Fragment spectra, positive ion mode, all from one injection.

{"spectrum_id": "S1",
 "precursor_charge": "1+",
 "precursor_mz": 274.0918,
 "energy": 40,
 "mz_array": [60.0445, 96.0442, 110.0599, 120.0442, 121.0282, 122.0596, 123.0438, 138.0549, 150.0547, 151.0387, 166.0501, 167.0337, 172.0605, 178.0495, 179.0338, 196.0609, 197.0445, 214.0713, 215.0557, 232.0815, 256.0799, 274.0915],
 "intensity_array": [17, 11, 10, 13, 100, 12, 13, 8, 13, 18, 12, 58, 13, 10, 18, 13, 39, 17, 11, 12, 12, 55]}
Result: Composition C11H16NO7+; not identified further. Likely class: Organooxygen compounds. Confidence 1.00. RT 8.1 min.
Fragment ions: 60.0445 C2H6NO+; 96.0442 C5H6NO+; 110.0599 C6H8NO+; 120.0442 C7H6NO+; 121.0282 C7H5O2+; 122.0596 C7H8NO+; 123.0438 C7H7O2+; 138.0549 C7H8NO2+; 150.0547 C8H8NO2+; 151.0387 C8H7O3+; 166.0501 C8H8NO3+; 167.0337 C8H7O4+; 172.0605 C7H10NO4+; 178.0495 C9H8NO3+; 179.0338 C9H7O4+; 196.0609 C9H10NO4+; 197.0445 C9H9O5+; 214.0713 C9H12NO5+; 215.0557 C9H11O6+; 232.0815 C9H14NO6+; 274.0915 precursor

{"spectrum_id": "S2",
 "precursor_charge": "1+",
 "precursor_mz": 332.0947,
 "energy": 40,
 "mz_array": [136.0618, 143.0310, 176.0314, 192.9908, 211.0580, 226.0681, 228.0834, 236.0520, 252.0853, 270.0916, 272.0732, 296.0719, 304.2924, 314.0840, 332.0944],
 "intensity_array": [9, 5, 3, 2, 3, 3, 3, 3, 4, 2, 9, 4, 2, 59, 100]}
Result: Putatively N-acetylneuraminate (C11H19NO9, [M+Na]+): CC(=O)NC1C(O)CC(O)(C(=O)O)OC1C(O)C(O)CO. Class: Organic oxygen compounds / Organooxygen compounds. RT 8.1 min.
Fragment ions: 143.0310 C4H8NaO4+; 211.0580 C8H12NaO5+; 226.0681 C8H13NNaO5+; 272.0732 C9H15NNaO7+; 314.0840 C11H17NNaO8+; 332.0944 precursor

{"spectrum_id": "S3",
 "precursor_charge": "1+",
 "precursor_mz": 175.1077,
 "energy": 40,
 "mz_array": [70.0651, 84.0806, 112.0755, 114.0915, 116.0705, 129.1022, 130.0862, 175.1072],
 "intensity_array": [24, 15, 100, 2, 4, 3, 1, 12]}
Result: Composition C7H15N2O3+; not identified further. Likely class: Carboxylic acids and derivatives. Confidence 0.99. RT 8.1 min.
Chance of each structure for C7H14N2O3 [M+H]+: N-epsilon-Formyl-L-lysine, NC(CCCCNC=O)C(=O)O, p=27%; something else, p=73%
Fragment ions: 70.0651 C4H8N+; 84.0806 C5H10N+; 112.0755 C6H10NO+; 116.0705 C5H10NO2+; 175.1072 precursor

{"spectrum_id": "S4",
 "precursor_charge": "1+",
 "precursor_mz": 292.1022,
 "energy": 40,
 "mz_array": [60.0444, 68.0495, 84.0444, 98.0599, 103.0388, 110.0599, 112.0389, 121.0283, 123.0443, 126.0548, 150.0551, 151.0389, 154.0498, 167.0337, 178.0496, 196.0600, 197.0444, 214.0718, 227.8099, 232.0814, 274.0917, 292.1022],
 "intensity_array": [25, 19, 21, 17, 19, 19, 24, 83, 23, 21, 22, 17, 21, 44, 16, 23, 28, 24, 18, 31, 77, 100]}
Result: Composition C11H18NO8+; not identified further. Likely class: Organooxygen compounds. Confidence 1.00. RT 8.1 min.
Fragment ions: 60.0444 C2H6NO+; 68.0495 C4H6N+; 84.0444 C4H6NO+; 98.0599 C5H8NO+; 103.0388 C4H7O3+; 110.0599 C6H8NO+; 112.0389 C5H6NO2+; 121.0283 C7H5O2+; 123.0443 C7H7O2+; 126.0548 C6H8NO2+; 150.0551 C8H8NO2+; 151.0389 C8H7O3+; 154.0498 C7H8NO3+; 167.0337 C8H7O4+; 178.0496 C9H8NO3+; 196.0600 C9H10NO4+; 197.0444 C9H9O5+; 232.0814 C9H14NO6+; 274.0917 C11H16NO7+; 292.1022 precursor

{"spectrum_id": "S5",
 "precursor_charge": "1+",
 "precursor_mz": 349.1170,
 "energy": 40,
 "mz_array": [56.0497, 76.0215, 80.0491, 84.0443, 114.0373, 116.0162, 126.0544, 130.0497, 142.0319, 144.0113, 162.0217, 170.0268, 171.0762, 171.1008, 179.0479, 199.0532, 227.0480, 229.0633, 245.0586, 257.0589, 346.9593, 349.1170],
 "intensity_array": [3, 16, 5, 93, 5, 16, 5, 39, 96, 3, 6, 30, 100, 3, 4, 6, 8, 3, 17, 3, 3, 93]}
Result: Likely formula C12H20N4O6S ([M+H]+, ion C12H21N4O6S+). Likely class: Carboxylic acids and derivatives. Confidence 0.94. RT 8.2 min.
Fragment ions: 76.0215 C2H6NS+; 80.0491 C5H6N+; 84.0443 C4H6NO+; 114.0373 C5H8NS+; 116.0162 C4H6NOS+; 126.0544 C6H8NO2+; 130.0497 C5H8NO3+; 142.0319 C6H8NOS+; 162.0217 C5H8NO3S+; 170.0268 C7H8NO2S+; 171.0762 C7H11N2O3+; 179.0479 C5H11N2O3S+; 199.0532 C8H11N2O2S+; 227.0480 C9H11N2O3S+; 245.0586 C9H13N2O4S+; 349.1170 precursor

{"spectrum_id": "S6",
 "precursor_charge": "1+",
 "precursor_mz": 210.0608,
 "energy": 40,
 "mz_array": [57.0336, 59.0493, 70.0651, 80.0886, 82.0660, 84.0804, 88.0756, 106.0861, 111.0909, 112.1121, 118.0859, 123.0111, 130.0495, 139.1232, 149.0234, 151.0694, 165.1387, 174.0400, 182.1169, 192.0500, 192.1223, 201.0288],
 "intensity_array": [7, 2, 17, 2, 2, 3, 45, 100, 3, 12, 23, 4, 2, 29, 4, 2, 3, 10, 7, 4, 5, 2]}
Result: Composition C6H12NO7+; not identified further. Another ion of the same compound would help confirm this. Confidence 0.93. RT 8.3 min.
Fragment ions: 57.0336 C3H5O+; 70.0651 C4H8N+; 88.0756 C4H10NO+; 174.0400 C6H8NO5+

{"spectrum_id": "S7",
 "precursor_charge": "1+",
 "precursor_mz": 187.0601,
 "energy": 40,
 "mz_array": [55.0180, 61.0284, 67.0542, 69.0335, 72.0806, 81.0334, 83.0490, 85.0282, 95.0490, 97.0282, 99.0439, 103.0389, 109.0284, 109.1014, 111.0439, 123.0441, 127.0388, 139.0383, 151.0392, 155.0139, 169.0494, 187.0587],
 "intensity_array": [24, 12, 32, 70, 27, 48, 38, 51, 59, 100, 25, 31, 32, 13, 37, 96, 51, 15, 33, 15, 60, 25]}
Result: Composition C8H11O5+; not identified further. Confidence 1.00. RT 8.3 min.
Fragment ions: 55.0180 C3H3O+; 61.0284 C2H5O2+; 67.0542 C5H7+; 69.0335 C4H5O+; 81.0334 C5H5O+; 83.0490 C5H7O+; 85.0282 C4H5O2+; 95.0490 C6H7O+; 97.0282 C5H5O2+; 99.0439 C5H7O2+; 103.0389 C4H7O3+; 109.0284 C6H5O2+; 111.0439 C6H7O2+; 123.0441 C7H7O2+; 127.0388 C6H7O3+; 139.0383 C7H7O3+; 151.0392 C8H7O3+; 169.0494 C8H9O4+; 187.0587 precursor

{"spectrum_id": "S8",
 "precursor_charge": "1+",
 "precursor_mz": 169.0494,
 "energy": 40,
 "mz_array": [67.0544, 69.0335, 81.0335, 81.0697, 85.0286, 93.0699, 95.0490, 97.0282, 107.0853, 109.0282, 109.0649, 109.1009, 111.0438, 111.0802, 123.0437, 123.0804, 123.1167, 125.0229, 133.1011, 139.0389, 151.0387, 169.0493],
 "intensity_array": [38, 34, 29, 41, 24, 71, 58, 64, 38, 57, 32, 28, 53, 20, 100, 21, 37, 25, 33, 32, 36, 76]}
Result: Composition C8H9O4+; not identified further. Confidence 0.99. RT 8.3 min.
Fragment ions: 67.0544 C5H7+; 69.0335 C4H5O+; 81.0335 C5H5O+; 81.0697 C6H9+; 85.0286 C4H5O2+; 95.0490 C6H7O+; 97.0282 C5H5O2+; 109.0282 C6H5O2+; 111.0438 C6H7O2+; 123.0437 C7H7O2+; 125.0229 C6H5O3+; 139.0389 C7H7O3+; 151.0387 C8H7O3+; 169.0493 precursor

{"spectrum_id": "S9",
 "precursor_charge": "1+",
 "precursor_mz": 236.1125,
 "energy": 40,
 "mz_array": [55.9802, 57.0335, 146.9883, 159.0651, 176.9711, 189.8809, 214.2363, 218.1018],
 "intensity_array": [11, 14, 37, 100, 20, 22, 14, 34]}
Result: Composition C9H18NO6+; not identified further. Confidence 0.97. RT 8.3 min.
Fragment ions: 57.0335 C3H5O+; 159.0651 C7H11O4+; 218.1018 C9H16NO5+

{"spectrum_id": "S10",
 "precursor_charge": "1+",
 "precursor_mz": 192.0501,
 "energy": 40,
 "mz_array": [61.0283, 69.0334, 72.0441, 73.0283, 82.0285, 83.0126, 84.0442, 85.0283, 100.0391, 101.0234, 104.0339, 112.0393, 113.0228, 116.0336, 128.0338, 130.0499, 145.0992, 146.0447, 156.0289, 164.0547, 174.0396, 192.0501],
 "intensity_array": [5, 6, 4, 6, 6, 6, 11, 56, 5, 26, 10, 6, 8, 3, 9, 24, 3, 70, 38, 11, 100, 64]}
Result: Composition C6H10NO6+; not identified further. Confidence 1.00. RT 8.3 min.
Fragment ions: 61.0283 C2H5O2+; 69.0334 C4H5O+; 72.0441 C3H6NO+; 73.0283 C3H5O2+; 82.0285 C4H4NO+; 83.0126 C4H3O2+; 84.0442 C4H6NO+; 85.0283 C4H5O2+; 100.0391 C4H6NO2+; 101.0234 C4H5O3+; 104.0339 C3H6NO3+; 112.0393 C5H6NO2+; 113.0228 C5H5O3+; 128.0338 C5H6NO3+; 130.0499 C5H8NO3+; 146.0447 C5H8NO4+; 156.0289 C6H6NO4+; 164.0547 C5H10NO5+; 174.0396 C6H8NO5+; 192.0501 precursor

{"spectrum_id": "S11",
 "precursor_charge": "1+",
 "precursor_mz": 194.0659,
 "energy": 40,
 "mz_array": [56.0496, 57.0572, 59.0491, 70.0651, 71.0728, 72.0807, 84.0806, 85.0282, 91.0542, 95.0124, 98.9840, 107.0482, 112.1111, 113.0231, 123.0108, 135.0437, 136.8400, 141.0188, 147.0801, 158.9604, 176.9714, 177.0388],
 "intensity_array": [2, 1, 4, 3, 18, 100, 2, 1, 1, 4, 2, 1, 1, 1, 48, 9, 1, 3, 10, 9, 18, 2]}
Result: Composition C6H12NO6+; not identified further. Another ion of the same compound would help confirm this. Confidence 0.97. RT 8.3 min.
Fragment ions: 59.0491 C3H7O+

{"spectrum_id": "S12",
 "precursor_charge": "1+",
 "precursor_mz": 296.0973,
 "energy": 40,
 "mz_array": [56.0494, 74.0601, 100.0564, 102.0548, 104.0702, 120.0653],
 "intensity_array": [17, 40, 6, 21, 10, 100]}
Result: Ion formula probably C10H18NO9+. Confidence 0.67. RT 8.3 min.
Fragment ions: 56.0494 C3H6N+; 74.0601 C3H8NO+; 102.0548 C4H8NO2+; 104.0702 C4H10NO2+; 120.0653 C4H10NO3+

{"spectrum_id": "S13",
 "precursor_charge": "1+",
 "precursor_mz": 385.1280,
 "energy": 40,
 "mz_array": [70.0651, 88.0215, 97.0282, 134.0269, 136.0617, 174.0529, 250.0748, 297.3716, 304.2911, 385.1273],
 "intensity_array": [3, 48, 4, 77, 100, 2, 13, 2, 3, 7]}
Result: S-adenosylhomocysteine, Nc1ncnc2c1ncn2C1OC(CSCCC(N)C(=O)O)C(O)C1O; C14H20N6O5S, [M+H]+. No standard was run. Likely class: 5'-deoxyribonucleosides. Confidence 0.91. RT 8.3 min.
Chance of each structure for C14H20N6O5S [M+H]+: S-adenosylhomocysteine, Nc1ncnc2c1ncn2C1OC(CSCCC(N)C(=O)O)C(O)C1O, p=91%; something else, p=9%
Fragment ions: 88.0215 C3H6NS+; 134.0269 C4H8NO2S+ from *SCCC(N)C(=O)O; 136.0617 C5H6N5+ protonated adenine; 385.1273 precursor

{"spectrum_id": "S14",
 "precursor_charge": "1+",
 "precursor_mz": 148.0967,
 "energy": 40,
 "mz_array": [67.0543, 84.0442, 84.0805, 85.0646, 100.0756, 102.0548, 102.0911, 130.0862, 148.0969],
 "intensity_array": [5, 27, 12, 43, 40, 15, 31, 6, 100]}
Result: Composition C6H14NO3+; not identified further. Likely class: Carboxylic acids and derivatives. Confidence 1.00. RT 8.3 min.
Fragment ions: 67.0543 C5H7+; 84.0442 C4H6NO+; 84.0805 C5H10N+; 85.0646 C5H9O+; 100.0756 C5H10NO+; 102.0548 C4H8NO2+; 102.0911 C5H12NO+; 130.0862 C6H12NO2+; 148.0969 precursor

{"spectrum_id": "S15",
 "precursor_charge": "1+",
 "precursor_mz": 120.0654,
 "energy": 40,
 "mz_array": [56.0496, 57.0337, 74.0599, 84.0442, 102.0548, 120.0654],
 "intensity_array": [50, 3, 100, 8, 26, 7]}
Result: Composition C4H10NO3+; not identified further. Likely class: Carboxylic acids and derivatives. Confidence 1.00. RT 8.3 min.
Fragment ions: 56.0496 C3H6N+; 74.0599 C3H8NO+; 84.0442 C4H6NO+; 102.0548 C4H8NO2+; 120.0654 precursor

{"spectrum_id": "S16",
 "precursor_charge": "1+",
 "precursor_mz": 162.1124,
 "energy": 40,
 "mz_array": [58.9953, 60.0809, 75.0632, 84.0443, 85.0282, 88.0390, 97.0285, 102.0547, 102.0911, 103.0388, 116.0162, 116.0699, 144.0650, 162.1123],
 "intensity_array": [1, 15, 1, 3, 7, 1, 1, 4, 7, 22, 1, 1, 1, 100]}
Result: Composition C7H16NO3+; not identified further. Confidence 1.00. RT 8.4 min.
Fragment ions: 60.0809 C3H10N+; 84.0443 C4H6NO+; 85.0282 C4H5O2+; 88.0390 C3H6NO2+; 102.0547 C4H8NO2+; 102.0911 C5H12NO+; 103.0388 C4H7O3+; 116.0699 C5H10NO2+; 162.1123 precursor

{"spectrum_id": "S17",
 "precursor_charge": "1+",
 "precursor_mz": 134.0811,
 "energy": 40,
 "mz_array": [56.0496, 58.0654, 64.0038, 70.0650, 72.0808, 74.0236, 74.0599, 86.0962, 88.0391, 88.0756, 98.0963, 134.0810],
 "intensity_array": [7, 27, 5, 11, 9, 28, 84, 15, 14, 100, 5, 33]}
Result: Likely formula C5H11NO3 ([M+H]+, ion C5H12NO3+). Likely class: Carboxylic acids and derivatives. Confidence 0.97. RT 8.4 min.
Fragment ions: 56.0496 C3H6N+; 58.0654 C3H8N+; 70.0650 C4H8N+; 72.0808 C4H10N+; 74.0236 C2H4NO2+; 74.0599 C3H8NO+; 88.0391 C3H6NO2+; 88.0756 C4H10NO+; 134.0810 precursor

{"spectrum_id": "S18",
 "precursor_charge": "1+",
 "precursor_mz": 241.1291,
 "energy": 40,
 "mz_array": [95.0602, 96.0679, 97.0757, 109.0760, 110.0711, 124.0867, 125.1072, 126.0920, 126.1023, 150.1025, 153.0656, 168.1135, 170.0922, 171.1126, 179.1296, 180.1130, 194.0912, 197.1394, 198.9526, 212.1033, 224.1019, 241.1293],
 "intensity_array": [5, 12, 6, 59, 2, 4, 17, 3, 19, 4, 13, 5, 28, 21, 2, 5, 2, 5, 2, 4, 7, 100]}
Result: C10H16N4O3, seen as [M+H]+. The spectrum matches Anserine, Cn1cncc1CC(N=C(O)CCN)C(=O)O (MSI level 2). Belongs to Peptidomimetics. RT 8.4 min.
Fragment ions: 95.0602 C5H7N2+ from *Cc1cncn1C; 97.0757 C5H9N2+ from *Cc1cncn1C; 109.0760 C6H9N2+; 110.0711 C5H8N3+ histidine immonium; 124.0867 C6H10N3+; 126.1023 C6H12N3+; 150.1025 C8H12N3+; 153.0656 C7H9N2O2+ from *C(Cc1cncn1C)C(=O)O; 168.1135 C8H14N3O+; 170.0922 C7H12N3O2+; 179.1296 C9H15N4+; 180.1130 C9H14N3O+; 194.0912 C9H12N3O2+; 197.1394 C9H17N4O+; 212.1033 C9H14N3O3+; 224.1019 C10H14N3O3+; 241.1293 precursor

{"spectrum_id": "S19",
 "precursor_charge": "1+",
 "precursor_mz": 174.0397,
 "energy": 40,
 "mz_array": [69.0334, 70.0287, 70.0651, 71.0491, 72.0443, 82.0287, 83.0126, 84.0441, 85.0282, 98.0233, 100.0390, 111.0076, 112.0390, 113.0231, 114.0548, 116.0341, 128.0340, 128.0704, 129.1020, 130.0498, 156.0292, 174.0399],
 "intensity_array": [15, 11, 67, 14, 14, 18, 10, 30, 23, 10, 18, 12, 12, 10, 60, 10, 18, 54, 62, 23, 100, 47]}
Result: Composition C6H8NO5+; not identified further. Confidence 0.99. RT 8.4 min.
Fragment ions: 69.0334 C4H5O+; 70.0287 C3H4NO+; 71.0491 C4H7O+; 72.0443 C3H6NO+; 82.0287 C4H4NO+; 83.0126 C4H3O2+; 84.0441 C4H6NO+; 85.0282 C4H5O2+; 98.0233 C4H4NO2+; 100.0390 C4H6NO2+; 111.0076 C5H3O3+; 112.0390 C5H6NO2+; 113.0231 C5H5O3+; 116.0341 C4H6NO3+; 128.0340 C5H6NO3+; 130.0498 C5H8NO3+; 156.0292 C6H6NO4+; 174.0399 precursor

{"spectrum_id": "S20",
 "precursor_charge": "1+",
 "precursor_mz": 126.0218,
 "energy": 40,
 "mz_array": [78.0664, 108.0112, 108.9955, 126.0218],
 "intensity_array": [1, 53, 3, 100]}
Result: Composition C2H8NO3S+; not identified further. Likely class: Organic sulfonic acids and derivatives. Possibly formed in the source. Confidence 1.00. RT 8.5 min.
Fragment ions: 108.0112 C2H6NO2S+; 108.9955 C2H5O3S+; 126.0218 precursor

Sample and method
Acquired on: Thermo Q Exactive HF-X Orbitrap
Run type: pooled QC
Method: data-dependent MS/MS, positive mode
Sample: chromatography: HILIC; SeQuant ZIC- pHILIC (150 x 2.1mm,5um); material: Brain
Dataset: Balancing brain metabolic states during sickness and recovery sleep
